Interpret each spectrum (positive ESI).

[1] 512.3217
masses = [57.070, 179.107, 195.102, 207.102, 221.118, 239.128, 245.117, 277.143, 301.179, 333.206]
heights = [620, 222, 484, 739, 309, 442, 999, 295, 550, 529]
Ion C27H46NO8+, likely [M+NH4]+ of C27H42O8; structure open. RT = 4.9 min.
Fragment ions: 57.070 C4H9+; 179.107 C11H15O2+; 195.102 C11H15O3+; 207.102 C12H15O3+; 221.118 C13H17O3+; 239.128 C13H19O4+; 245.117 C15H17O3+; 277.143 C16H21O4+; 333.206 C20H29O4+

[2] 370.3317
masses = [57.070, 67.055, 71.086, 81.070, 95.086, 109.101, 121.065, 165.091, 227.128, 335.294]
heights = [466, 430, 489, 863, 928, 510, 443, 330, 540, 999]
Composition C22H44NO3+; not identified further. RT = 4.8 min.
Fragment ions: 57.070 C4H9+; 67.055 C5H7+; 71.086 C5H11+; 81.070 C6H9+; 95.086 C7H11+; 109.101 C8H13+; 121.065 C8H9O+; 165.091 C10H13O2+; 335.294 C22H39O2+ (loss of H2O + NH3)

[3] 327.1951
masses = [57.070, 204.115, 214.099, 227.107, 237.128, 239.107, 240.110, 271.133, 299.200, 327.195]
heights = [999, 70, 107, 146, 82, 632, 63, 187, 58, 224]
Composition C21H27O3+; not identified further. RT = 4.9 min.
Fragment ions: 57.070 C4H9+; 214.099 C14H14O2+•; 227.107 C15H15O2+; 237.128 C17H17O+ (loss of C4H10O2); 239.107 C16H15O2+ (loss of C5H12O); 271.133 C17H19O3+ (loss of C4H8); 299.200 C20H27O2+ (loss of CO); 327.195 C21H27O3+ precursor

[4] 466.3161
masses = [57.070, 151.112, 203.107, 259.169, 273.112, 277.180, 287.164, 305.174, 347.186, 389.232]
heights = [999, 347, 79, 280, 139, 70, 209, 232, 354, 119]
Ion C26H44NO6+, likely [M+NH4]+ of C26H40O6; structure open. RT = 4.9 min.
Fragment ions: 57.070 C4H9+; 151.112 C10H15O+; 203.107 C13H15O2+; 259.169 C17H23O2+; 277.180 C17H25O3+; 305.174 C18H25O4+; 389.232 C23H33O5+ (loss of C3H11NO)

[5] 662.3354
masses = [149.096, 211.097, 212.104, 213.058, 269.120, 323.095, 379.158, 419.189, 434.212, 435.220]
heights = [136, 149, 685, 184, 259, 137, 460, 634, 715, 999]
Unassigned. RT = 4.9 min

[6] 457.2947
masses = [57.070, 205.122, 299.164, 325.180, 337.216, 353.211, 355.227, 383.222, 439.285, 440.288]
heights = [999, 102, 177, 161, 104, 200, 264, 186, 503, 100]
Composition C28H41O5+; not identified further. RT = 5.0 min.
Fragment ions: 57.070 C4H9+; 205.122 C13H17O2+; 299.164 C19H23O3+; 325.180 C21H25O3+; 337.216 C23H29O2+; 353.211 C23H29O3+; 355.227 C23H31O3+; 383.222 C24H31O4+ (loss of C4H10O); 439.285 C28H39O4+ (loss of H2O)

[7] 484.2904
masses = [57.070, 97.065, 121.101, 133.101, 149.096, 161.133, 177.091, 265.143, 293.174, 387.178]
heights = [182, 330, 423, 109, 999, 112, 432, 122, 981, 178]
Ion C25H42NO8+, likely [M+NH4]+ of C25H38O8; structure open. RT = 4.9 min.
Fragment ions: 57.070 C4H9+; 97.065 C6H9O+; 121.101 C9H13+; 133.101 C10H13+; 149.096 C10H13O+; 161.133 C12H17+; 177.091 C11H13O2+; 265.143 C15H21O4+; 293.174 C17H25O4+

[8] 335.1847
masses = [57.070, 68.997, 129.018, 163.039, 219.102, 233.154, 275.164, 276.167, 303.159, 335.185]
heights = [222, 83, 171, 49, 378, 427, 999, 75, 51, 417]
Ion C19H27O5+, likely [M+H]+ of C19H26O5; structure open. RT = 4.9 min.
Candidates for C19H26O5 [M+H]+, with the chance of each: 0.17 COC(=O)C(=O)CC(=O)c1cc(C(C)(C)C)c(O)c(C(C)(C)C)c1 (in silico); 0.83 not listed
Fragment ions: 57.070 C4H9+; 68.997 C3HO2+; 129.018 C5H5O4+; 163.039 C9H7O3+; 219.102 C13H15O3+; 233.154 C15H21O2+; 275.164 C17H23O3+ (loss of C2H4O2); 303.159 C18H23O4+ (loss of CH4O); 335.185 C19H27O5+ precursor

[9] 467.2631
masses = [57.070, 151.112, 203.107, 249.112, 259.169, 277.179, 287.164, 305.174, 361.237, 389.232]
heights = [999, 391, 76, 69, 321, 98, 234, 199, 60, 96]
Unassigned. RT = 4.9 min

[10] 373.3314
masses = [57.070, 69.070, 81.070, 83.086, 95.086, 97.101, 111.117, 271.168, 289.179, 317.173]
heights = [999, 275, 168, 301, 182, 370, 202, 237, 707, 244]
Composition C22H45O4+; not identified further. RT = 5.0 min.
Fragment ions: 57.070 C4H9+; 69.070 C5H9+; 81.070 C6H9+; 83.086 C6H11+; 95.086 C7H11+; 97.101 C7H13+; 111.117 C8H15+

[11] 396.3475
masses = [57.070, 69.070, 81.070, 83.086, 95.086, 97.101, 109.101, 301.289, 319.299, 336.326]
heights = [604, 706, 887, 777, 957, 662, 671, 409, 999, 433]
Composition C24H46NO3+; not identified further. RT = 4.9 min.
Fragment ions: 57.070 C4H9+; 69.070 C5H9+; 81.070 C6H9+; 83.086 C6H11+; 95.086 C7H11+; 97.101 C7H13+; 109.101 C8H13+; 301.289 C22H37+ (loss of C2H9NO3); 319.299 C22H39O+ (loss of C2H7NO2); 336.326 C22H42NO+ (loss of C2H4O2)

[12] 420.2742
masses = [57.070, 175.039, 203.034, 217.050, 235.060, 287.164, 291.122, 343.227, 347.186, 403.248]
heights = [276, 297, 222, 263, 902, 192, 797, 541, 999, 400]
Ion C24H38NO5+, likely [M+NH4]+ of C24H34O5; structure open. RT = 5.0 min.
Fragment ions: 57.070 C4H9+; 175.039 C10H7O3+; 203.034 C11H7O4+; 217.050 C12H9O4+; 235.060 C12H11O5+; 287.164 C18H23O3+; 291.122 C16H19O5+; 343.227 C22H31O3+ (loss of C2H7NO2); 347.186 C20H27O5+ (loss of C4H11N); 403.248 C24H35O5+ (loss of NH3)

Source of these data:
Source given for the study: environmental samples
MS platform: Q Exactive
Preparation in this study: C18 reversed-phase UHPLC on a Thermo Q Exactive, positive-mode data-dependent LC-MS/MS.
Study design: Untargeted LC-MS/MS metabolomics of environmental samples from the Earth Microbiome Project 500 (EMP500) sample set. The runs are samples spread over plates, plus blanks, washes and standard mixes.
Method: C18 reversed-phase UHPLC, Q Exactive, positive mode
Study: EMP 500 Metabolomics
